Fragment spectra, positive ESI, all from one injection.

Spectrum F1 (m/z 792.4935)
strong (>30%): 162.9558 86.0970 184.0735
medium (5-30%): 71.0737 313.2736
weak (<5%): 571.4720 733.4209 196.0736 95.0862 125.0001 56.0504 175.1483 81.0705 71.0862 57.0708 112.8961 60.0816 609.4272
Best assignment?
No annotation. Observed at 1263 s.

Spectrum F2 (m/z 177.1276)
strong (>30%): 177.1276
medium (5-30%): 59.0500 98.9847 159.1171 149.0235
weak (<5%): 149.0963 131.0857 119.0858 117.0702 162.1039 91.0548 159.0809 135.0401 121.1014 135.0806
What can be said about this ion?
Ion formula C12H17O+; adduct and structure open. (p = 0.98). Observed at 1250 s.
Peaks: 177.1276 precursor; 159.1171 C12H15+; 149.0963 C10H13O+; 131.0857 C10H11+; 119.0858 C9H11+; 117.0702 C9H9+; 91.0548 C7H7+; 59.0500 C3H7O+

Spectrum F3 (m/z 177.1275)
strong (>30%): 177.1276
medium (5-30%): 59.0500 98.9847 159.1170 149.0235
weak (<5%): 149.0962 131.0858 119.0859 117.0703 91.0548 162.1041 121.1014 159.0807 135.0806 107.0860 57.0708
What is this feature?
Ion formula C12H17O+; adduct and structure open. (p = 0.98). Observed at 1283 s.
Peaks: 177.1276 precursor; 159.1170 C12H15+; 149.0962 C10H13O+; 131.0858 C10H11+; 121.1014 C9H13+; 119.0859 C9H11+; 117.0703 C9H9+; 91.0548 C7H7+; 59.0500 C3H7O+

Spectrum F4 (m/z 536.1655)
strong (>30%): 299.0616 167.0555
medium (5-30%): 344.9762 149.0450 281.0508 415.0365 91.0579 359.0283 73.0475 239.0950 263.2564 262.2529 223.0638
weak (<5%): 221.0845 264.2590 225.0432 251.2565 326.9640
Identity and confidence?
Not annotated. Observed at 1280 s.

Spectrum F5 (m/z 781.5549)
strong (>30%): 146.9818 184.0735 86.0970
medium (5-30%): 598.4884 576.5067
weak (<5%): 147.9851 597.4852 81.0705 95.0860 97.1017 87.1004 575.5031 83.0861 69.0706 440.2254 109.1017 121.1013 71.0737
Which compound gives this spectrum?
Unassigned. Observed at 1323 s.

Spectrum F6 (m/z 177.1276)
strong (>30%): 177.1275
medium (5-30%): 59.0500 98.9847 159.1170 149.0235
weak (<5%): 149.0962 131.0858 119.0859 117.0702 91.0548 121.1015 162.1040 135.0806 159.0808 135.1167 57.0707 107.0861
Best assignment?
Ion formula C12H17O+; adduct and structure open. (p = 0.98). Observed at 1183 s.
Peaks: 177.1275 precursor; 159.1170 C12H15+; 149.0962 C10H13O+; 135.0806 C9H11O+; 131.0858 C10H11+; 121.1015 C9H13+; 119.0859 C9H11+; 117.0702 C9H9+; 91.0548 C7H7+; 59.0500 C3H7O+

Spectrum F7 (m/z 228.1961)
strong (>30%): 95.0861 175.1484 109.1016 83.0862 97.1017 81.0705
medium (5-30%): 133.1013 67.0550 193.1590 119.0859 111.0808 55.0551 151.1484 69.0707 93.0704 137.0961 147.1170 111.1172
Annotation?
Ion formula C13H26NO2+; adduct and structure open. Likely class: Fatty Acyls. (p = 1.00). Observed at 1181 s.
Peaks: 193.1590 C13H21O+; 175.1484 C13H19+; 151.1484 C11H19+; 147.1170 C11H15+; 133.1013 C10H13+; 119.0859 C9H11+; 111.1172 C8H15+; 111.0808 C7H11O+; 109.1016 C8H13+; 97.1017 C7H13+; 95.0861 C7H11+; 93.0704 C7H9+; 83.0862 C6H11+; 81.0705 C6H9+; 69.0707 C5H9+; 67.0550 C5H7+; 55.0551 C4H7+

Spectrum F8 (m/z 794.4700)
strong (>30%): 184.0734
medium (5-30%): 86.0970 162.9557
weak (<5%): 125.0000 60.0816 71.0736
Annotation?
Unknown. Observed at 1313 s.

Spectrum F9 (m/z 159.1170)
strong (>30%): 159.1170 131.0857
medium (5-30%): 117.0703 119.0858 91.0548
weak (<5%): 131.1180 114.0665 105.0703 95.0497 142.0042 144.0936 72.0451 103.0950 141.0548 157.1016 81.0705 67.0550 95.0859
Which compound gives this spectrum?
Ion formula C12H15+; adduct and structure open. (p = 1.00). Observed at 1204 s.
Peaks: 159.1170 precursor; 131.0857 C10H11+; 119.0858 C9H11+; 117.0703 C9H9+; 105.0703 C8H9+; 91.0548 C7H7+

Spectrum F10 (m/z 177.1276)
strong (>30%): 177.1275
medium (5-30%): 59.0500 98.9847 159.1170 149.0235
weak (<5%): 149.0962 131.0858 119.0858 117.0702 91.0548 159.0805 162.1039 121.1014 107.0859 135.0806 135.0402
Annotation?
Ion formula C12H17O+; adduct and structure open. (p = 0.98). Observed at 1349 s.
Peaks: 177.1275 precursor; 159.1170 C12H15+; 149.0962 C10H13O+; 131.0858 C10H11+; 121.1014 C9H13+; 119.0858 C9H11+; 117.0702 C9H9+; 91.0548 C7H7+; 59.0500 C3H7O+

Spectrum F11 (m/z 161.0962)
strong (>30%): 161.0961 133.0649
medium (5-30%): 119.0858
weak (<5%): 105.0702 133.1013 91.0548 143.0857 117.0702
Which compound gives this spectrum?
Ion formula C11H13O+; adduct and structure open. (p = 1.00). Observed at 1200 s.
Peaks: 161.0961 precursor; 133.1013 C10H13+; 133.0649 C9H9O+; 119.0858 C9H11+; 105.0702 C8H9+; 91.0548 C7H7+

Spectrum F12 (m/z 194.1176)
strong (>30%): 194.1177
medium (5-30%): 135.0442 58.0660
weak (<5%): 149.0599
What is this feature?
C11H16NO2+; most likely C11H15NO2 as [M+H]+. No structure assigned. (p = 0.94). Observed at 1266 s.
Possible structures for C11H15NO2 [M+H]+ (probability): 1,3-Benzodioxolylbutanamine, CCC(N)Cc1ccc2c(c1)OCO2, p=0.27; 3-[[ethyl(methyl)amino]methyl]benzoic acid, CCN(C)Cc1cccc(C(=O)O)c1, p=0.07; 4-[[ethyl(methyl)amino]methyl]benzoic acid, CCN(C)Cc1ccc(C(=O)O)cc1, p=0.03; CNC(C)Cc1cccc(C(=O)O)c1 (in silico), p=0.03; something else, p=0.60
Peaks: 194.1177 precursor; 149.0599 C9H9O2+; 135.0442 C8H7O2+; 58.0660 C3H8N+

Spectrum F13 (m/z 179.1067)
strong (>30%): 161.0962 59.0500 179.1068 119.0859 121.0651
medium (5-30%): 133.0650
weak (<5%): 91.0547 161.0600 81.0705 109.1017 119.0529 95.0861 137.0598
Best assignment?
C11H15O2+; most likely C11H14O2 as [M+H]+. No structure assigned. Likely class: Organooxygen compounds. (p = 0.96). Observed at 1316 s.
Possible structures for C11H14O2 [M+H]+ (probability): 1-[4-(2-hydroxypropan-2-yl)phenyl]ethanone, CC(=O)c1ccc(C(C)(C)O)cc1, p=0.31; 1-[3-(2-hydroxypropan-2-yl)phenyl]ethanone, CC(=O)c1cccc(C(C)(C)O)c1, p=0.08; something else, p=0.61
Peaks: 179.1068 precursor; 161.0962 C11H13O+; 133.0650 C9H9O+; 121.0651 C8H9O+; 119.0859 C9H11+; 91.0547 C7H7+; 59.0500 C3H7O+

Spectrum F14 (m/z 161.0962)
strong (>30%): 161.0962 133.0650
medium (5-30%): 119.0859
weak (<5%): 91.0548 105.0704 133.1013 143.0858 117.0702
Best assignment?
Ion formula C11H13O+; adduct and structure open. (p = 1.00). Observed at 1332 s.
Peaks: 161.0962 precursor; 133.1013 C10H13+; 133.0650 C9H9O+; 119.0859 C9H11+; 105.0704 C8H9+; 91.0548 C7H7+

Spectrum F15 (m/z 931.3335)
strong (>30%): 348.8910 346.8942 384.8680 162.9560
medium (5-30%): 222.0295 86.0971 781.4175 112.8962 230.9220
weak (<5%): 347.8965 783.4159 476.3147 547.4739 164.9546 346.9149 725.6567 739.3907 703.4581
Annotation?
No confident match or formula. Observed at 1236 s.

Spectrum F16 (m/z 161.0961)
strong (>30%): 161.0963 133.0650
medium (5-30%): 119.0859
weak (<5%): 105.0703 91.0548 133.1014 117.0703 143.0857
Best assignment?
Ion formula C11H13O+; adduct and structure open. (p = 1.00). Observed at 1233 s.
Peaks: 161.0963 precursor; 133.1014 C10H13+; 133.0650 C9H9O+; 119.0859 C9H11+; 105.0703 C8H9+; 91.0548 C7H7+

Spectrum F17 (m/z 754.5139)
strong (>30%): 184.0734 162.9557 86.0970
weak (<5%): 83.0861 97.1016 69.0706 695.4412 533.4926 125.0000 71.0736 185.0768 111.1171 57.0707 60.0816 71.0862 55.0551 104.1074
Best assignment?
Unassigned. Observed at 1280 s.

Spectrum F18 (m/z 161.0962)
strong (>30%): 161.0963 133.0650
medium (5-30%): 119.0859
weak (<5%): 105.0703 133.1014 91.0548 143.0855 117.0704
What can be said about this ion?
Ion formula C11H13O+; adduct and structure open. (p = 1.00). Observed at 1266 s.
Peaks: 161.0963 precursor; 133.1014 C10H13+; 133.0650 C9H9O+; 119.0859 C9H11+; 105.0703 C8H9+; 91.0548 C7H7+

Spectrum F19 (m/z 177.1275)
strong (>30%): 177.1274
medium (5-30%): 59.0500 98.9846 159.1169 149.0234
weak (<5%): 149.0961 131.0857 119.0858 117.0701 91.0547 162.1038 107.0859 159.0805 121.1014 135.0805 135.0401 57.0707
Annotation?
Ion formula C12H17O+; adduct and structure open. (p = 0.98). Observed at 1217 s.
Peaks: 177.1274 precursor; 159.1169 C12H15+; 149.0961 C10H13O+; 131.0857 C10H11+; 119.0858 C9H11+; 117.0701 C9H9+; 107.0859 C8H11+; 91.0547 C7H7+; 59.0500 C3H7O+

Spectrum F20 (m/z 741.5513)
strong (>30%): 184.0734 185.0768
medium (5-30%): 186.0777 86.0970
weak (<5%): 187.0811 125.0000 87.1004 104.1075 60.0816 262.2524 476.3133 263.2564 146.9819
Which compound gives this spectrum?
Not annotated. Observed at 1230 s.

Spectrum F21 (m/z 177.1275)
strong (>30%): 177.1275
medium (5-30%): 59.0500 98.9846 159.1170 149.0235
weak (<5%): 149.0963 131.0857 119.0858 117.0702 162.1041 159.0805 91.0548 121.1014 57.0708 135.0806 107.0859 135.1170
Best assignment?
Ion formula C12H17O+; adduct and structure open. (p = 0.98). Observed at 1316 s.
Peaks: 177.1275 precursor; 159.1170 C12H15+; 149.0963 C10H13O+; 131.0857 C10H11+; 121.1014 C9H13+; 119.0858 C9H11+; 117.0702 C9H9+; 91.0548 C7H7+; 59.0500 C3H7O+

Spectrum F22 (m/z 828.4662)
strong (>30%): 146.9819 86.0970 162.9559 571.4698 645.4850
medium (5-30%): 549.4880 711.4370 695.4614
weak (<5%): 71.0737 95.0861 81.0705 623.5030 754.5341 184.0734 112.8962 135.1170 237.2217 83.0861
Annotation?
Unassigned. Observed at 1306 s.

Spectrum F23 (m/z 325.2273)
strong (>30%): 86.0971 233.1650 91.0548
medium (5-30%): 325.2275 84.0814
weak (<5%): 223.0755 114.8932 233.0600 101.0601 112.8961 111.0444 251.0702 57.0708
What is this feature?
Ion formula C21H29N2O+; adduct and structure open. Likely class: Carboxylic acids and derivatives. (p = 1.00). Observed at 1270 s.
Peaks: 325.2275 precursor; 233.1650 C14H21N2O+; 91.0548 C7H7+; 86.0971 C5H12N+; 84.0814 C5H10N+

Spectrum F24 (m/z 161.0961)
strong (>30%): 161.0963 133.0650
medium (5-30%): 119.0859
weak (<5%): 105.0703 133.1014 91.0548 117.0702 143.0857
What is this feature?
Ion formula C11H13O+; adduct and structure open. (p = 1.00). Observed at 1299 s.
Peaks: 161.0963 precursor; 133.1014 C10H13+; 133.0650 C9H9O+; 119.0859 C9H11+; 105.0703 C8H9+; 91.0548 C7H7+

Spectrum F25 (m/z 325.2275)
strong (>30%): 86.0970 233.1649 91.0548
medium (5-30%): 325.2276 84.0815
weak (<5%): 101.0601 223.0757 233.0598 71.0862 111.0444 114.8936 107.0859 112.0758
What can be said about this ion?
Ion formula C21H29N2O+; adduct and structure open. Likely class: Carboxylic acids and derivatives. (p = 1.00). Observed at 1201 s.
Peaks: 325.2276 precursor; 233.1649 C14H21N2O+; 91.0548 C7H7+; 86.0970 C5H12N+; 84.0815 C5H10N+

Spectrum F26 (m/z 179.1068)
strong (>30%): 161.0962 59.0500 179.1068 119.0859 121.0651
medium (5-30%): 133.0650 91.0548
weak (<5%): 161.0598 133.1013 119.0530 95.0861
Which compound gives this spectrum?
C11H15O2+; most likely C11H14O2 as [M+H]+. No structure assigned. Likely class: Organooxygen compounds. (p = 0.96). Observed at 1349 s.
Possible structures for C11H14O2 [M+H]+ (probability): 1-[4-(2-hydroxypropan-2-yl)phenyl]ethanone, CC(=O)c1ccc(C(C)(C)O)cc1, p=0.31; 1-[3-(2-hydroxypropan-2-yl)phenyl]ethanone, CC(=O)c1cccc(C(C)(C)O)c1, p=0.08; something else, p=0.61
Peaks: 179.1068 precursor; 161.0962 C11H13O+; 133.0650 C9H9O+; 121.0651 C8H9O+; 119.0859 C9H11+; 91.0548 C7H7+; 59.0500 C3H7O+

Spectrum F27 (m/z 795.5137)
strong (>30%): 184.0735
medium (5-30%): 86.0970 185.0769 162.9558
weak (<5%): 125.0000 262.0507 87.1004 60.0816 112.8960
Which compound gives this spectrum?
Unassigned. Observed at 1290 s.

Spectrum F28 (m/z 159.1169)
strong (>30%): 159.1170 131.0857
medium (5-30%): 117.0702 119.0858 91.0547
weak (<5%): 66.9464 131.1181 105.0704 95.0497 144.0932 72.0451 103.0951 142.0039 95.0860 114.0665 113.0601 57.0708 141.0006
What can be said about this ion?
Ion formula C12H15+; adduct and structure open. (p = 1.00). Observed at 1270 s.
Peaks: 159.1170 precursor; 131.0857 C10H11+; 119.0858 C9H11+; 117.0702 C9H9+; 105.0704 C8H9+; 91.0547 C7H7+

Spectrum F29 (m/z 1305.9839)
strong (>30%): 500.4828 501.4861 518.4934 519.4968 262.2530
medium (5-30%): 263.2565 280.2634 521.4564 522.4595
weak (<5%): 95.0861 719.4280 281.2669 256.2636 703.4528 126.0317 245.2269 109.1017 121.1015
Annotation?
Unassigned. Observed at 1227 s.

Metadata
Organism listed for the study: Bathymodiolus antarcticus|1684310
Instrument: Q Exactive
Preparation in this study: Gill filament tissue extracts analysed by UPLC-MS/MS on a Q Exactive.
Material: gill filament
Data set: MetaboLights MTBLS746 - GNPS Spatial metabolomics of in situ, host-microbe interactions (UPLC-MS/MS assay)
Keywords: GNPS Metabolomics MetaboLights
Accession: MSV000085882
